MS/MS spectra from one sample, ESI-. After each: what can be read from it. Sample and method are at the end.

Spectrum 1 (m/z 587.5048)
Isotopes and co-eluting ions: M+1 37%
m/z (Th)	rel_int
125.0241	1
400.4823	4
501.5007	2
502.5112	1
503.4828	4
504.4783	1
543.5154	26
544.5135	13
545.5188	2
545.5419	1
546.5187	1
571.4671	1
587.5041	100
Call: Likely formula C38H68O4 ([M-H]-, ion C38H67O4-). Likely class: Organooxygen compounds. Eluted at 6.5 min. Energy setting: 20.
Possible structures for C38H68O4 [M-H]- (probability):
- CCCCCCCCCCCCCCCCCCCCCCCCCCCCCCCC(=O)c1c(O)cc(O)cc1O (in silico) (11%)
- not listed (89%)
Fragment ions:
- 125.0241 = C6H5O3-
- 501.5007 = C35H65O- (C3H2O3 lost)
- 503.4828 = C34H63O2- (C4H4O2 lost)
- 543.5154 = C37H67O2- (CO2 lost)
- 587.5041 = precursor

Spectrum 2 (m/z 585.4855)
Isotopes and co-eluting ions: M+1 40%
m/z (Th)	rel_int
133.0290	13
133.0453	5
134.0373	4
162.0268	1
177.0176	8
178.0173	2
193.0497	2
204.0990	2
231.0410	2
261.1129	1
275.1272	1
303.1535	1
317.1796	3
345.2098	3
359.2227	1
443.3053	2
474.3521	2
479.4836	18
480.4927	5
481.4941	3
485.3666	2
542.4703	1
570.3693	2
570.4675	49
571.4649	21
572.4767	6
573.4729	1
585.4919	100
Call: Likely formula C38H66O4 ([M-H]-, ion C38H65O4-). Likely class: Cinnamic acids and derivatives. Eluted at 6.3 min. Energy setting: 20.
Possible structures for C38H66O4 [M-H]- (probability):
- octacosyl (E)-3-(4-hydroxy-3-methoxyphenyl)prop-2-enoate, CCCCCCCCCCCCCCCCCCCCCCCCCCCCOC(=O)C=Cc1ccc(O)c(OC)c1 (54%)
- Erythrinasinate A, CCCCCCCCCCCCCCCCCCCCCCCCCCCCOC(=O)C=Cc1ccc(OC)c(O)c1 (3%)
- not listed (43%)
Fragment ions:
- 133.0290 = C8H5O2-
- 570.4675 = C37H62O4-•
- 572.4767 = C37H64O4-•
- 585.4919 = precursor

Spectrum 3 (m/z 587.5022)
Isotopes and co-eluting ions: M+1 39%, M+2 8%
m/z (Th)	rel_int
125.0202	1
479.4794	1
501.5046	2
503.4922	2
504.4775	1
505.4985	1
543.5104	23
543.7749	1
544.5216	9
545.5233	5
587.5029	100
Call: Likely formula C38H68O4 ([M-H]-, ion C38H67O4-). Likely class: Organooxygen compounds. Eluted at 6.6 min. Energy setting: 20.
Possible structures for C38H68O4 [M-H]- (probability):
- CCCCCCCCCCCCCCCCCCCCCCCCCCCCCCCC(=O)c1c(O)cc(O)cc1O (in silico) (11%)
- not listed (89%)
Fragment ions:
- 479.4794 = C32H63O2-
- 501.5046 = C35H65O- (C3H2O3 lost)
- 505.4985 = C34H65O2- (C4H2O2 lost)
- 543.5104 = C37H67O2- (CO2 lost)
- 587.5029 = precursor

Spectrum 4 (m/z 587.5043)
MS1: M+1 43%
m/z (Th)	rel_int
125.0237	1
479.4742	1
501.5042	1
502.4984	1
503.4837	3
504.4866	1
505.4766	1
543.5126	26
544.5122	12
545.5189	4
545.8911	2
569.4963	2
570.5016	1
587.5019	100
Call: Likely formula C38H68O4 ([M-H]-, ion C38H67O4-). Likely class: Organooxygen compounds. Eluted at 6.6 min. Energy setting: 20.
Possible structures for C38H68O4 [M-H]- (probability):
- CCCCCCCCCCCCCCCCCCCCCCCCCCCCCCCC(=O)c1c(O)cc(O)cc1O (in silico) (11%)
- not listed (89%)
Fragment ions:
- 125.0237 = C6H5O3-
- 503.4837 = C34H63O2- (C4H4O2 lost)
- 543.5126 = C37H67O2- (CO2 lost)
- 569.4963 = C38H65O3- (H2O lost)
- 587.5019 = precursor

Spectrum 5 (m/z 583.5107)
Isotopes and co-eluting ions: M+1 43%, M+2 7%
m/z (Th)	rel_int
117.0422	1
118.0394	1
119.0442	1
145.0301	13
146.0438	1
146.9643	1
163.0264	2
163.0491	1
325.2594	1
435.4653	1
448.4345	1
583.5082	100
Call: Likely formula C39H68O3 ([M-H]-, ion C39H67O3-). Likely class: Cinnamic acids and derivatives. Eluted at 6.9 min. Energy setting: 20.
Possible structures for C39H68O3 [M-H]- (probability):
- triacontyl 3-(4-hydroxyphenyl)prop-2-enoate, CCCCCCCCCCCCCCCCCCCCCCCCCCCCCCOC(=O)C=Cc1ccc(O)cc1 (46%)
- not listed (54%)
Fragment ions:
- 145.0301 = C9H5O2-
- 583.5082 = precursor

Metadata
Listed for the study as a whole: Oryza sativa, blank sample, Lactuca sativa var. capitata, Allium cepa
MS platform: Waters Xevo G2 Q-Tof
Sample: cultivar: Fresh red; growth med: soil (promix and vermiculite); tissue: leaf, stem
Project: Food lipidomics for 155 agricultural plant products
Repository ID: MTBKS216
